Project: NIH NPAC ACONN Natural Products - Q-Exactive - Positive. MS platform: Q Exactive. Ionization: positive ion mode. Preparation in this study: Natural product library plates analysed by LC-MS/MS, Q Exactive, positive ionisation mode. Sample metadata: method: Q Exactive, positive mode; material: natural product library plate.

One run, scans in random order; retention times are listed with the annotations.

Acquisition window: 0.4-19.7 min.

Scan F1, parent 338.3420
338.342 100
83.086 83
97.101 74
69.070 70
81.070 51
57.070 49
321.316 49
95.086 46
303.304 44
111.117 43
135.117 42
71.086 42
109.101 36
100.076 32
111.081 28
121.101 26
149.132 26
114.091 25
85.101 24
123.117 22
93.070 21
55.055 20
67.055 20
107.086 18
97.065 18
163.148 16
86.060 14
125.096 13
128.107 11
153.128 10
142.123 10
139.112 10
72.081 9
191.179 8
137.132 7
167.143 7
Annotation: C22H43NO, seen as [M+H]+: FA 22:1 amide. Belongs to fatty acid amide. Retention 18.2 min.
Peaks:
  m/z 338.342 C22H44NO+ precursor
  m/z 321.316 C22H41O+
  m/z 167.143 C11H19O+
  m/z 163.148 C12H19+
  m/z 149.132 C11H17+
  m/z 142.123 C8H16NO+
  m/z 139.112 C9H15O+
  m/z 137.132 C10H17+
  m/z 135.117 C10H15+
  m/z 128.107 C7H14NO+
  m/z 125.096 C8H13O+
  m/z 123.117 C9H15+
  m/z 121.101 C9H13+
  m/z 114.091 C6H12NO+
  m/z 111.117 C8H15+
  m/z 111.081 C7H11O+
  m/z 109.101 C8H13+
  m/z 107.086 C8H11+
  m/z 100.076 C5H10NO+
  m/z 97.101 C7H13+
  m/z 97.065 C6H9O+
  m/z 95.086 C7H11+
  m/z 93.070 C7H9+
  m/z 86.060 C4H8NO+
  m/z 85.101 C6H13+
  m/z 83.086 C6H11+
  m/z 81.070 C6H9+
  m/z 71.086 C5H11+
  m/z 69.070 C5H9+
  m/z 67.055 C5H7+
  m/z 57.070 C4H9+
  m/z 55.055 C4H7+

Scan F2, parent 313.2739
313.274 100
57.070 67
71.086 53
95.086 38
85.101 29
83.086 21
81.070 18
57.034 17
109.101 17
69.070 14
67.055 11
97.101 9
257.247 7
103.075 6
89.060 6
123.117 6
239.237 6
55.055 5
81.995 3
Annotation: The ion is C19H37O3+. Likely class: Glycerolipids. Confidence 1.00. Retention 16.2 min.
Peaks:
  m/z 313.274 C19H37O3+ precursor
  m/z 257.247 C16H33O2+
  m/z 239.237 C16H31O+
  m/z 123.117 C9H15+
  m/z 109.101 C8H13+
  m/z 103.075 C5H11O2+
  m/z 97.101 C7H13+
  m/z 95.086 C7H11+
  m/z 85.101 C6H13+
  m/z 83.086 C6H11+
  m/z 81.070 C6H9+
  m/z 71.086 C5H11+
  m/z 69.070 C5H9+
  m/z 67.055 C5H7+
  m/z 57.070 C4H9+
  m/z 57.034 C3H5O+
  m/z 55.055 C4H7+

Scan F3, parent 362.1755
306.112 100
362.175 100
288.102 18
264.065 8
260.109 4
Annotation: Ion formula probably C23H24NO3+. Confidence 0.88. Retention 15.9 min.
Peaks:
  m/z 362.175 C23H24NO3+ precursor
  m/z 306.112 C19H16NO3+
  m/z 288.102 C19H14NO2+
  m/z 264.065 C16H10NO3+

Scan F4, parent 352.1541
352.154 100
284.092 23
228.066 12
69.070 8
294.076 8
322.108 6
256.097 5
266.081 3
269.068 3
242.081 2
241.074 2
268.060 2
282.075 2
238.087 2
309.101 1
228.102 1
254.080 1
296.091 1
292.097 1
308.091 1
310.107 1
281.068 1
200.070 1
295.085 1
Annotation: The ion is C21H22NO4+. Confidence 0.93. Retention 16.1 min.
Peaks:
  m/z 352.154 C21H22NO4+ precursor
  m/z 322.108 C19H16NO4+
  m/z 310.107 C18H16NO4+
  m/z 308.091 C18H14NO4+
  m/z 296.091 C17H14NO4+
  m/z 294.076 C17H12NO4+
  m/z 292.097 C18H14NO3+
  m/z 284.092 C16H14NO4+
  m/z 269.068 C15H11NO4+•
  m/z 268.060 C15H10NO4+
  m/z 266.081 C16H12NO3+
  m/z 256.097 C15H14NO3+
  m/z 242.081 C14H12NO3+
  m/z 238.087 C15H12NO2+
  m/z 228.102 C14H14NO2+
  m/z 228.066 C13H10NO3+
  m/z 69.070 C5H9+

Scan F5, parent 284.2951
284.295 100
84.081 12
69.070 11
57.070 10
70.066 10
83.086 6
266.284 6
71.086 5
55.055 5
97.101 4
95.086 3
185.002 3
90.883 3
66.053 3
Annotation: Ion C18H38NO+, likely [M+H]+ of C18H37NO; structure open. Confidence 0.88. Retention 18.1 min.
Structure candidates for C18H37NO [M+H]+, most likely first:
  N-octadecylidenehydroxylamine, CCCCCCCCCCCCCCCCCC=NO 0.18
  not listed 0.82
Peaks:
  m/z 284.295 C18H38NO+ precursor
  m/z 266.284 C18H36N+
  m/z 97.101 C7H13+
  m/z 95.086 C7H11+
  m/z 84.081 C5H10N+
  m/z 83.086 C6H11+
  m/z 71.086 C5H11+
  m/z 70.066 C4H8N+
  m/z 69.070 C5H9+
  m/z 57.070 C4H9+
  m/z 55.055 C4H7+
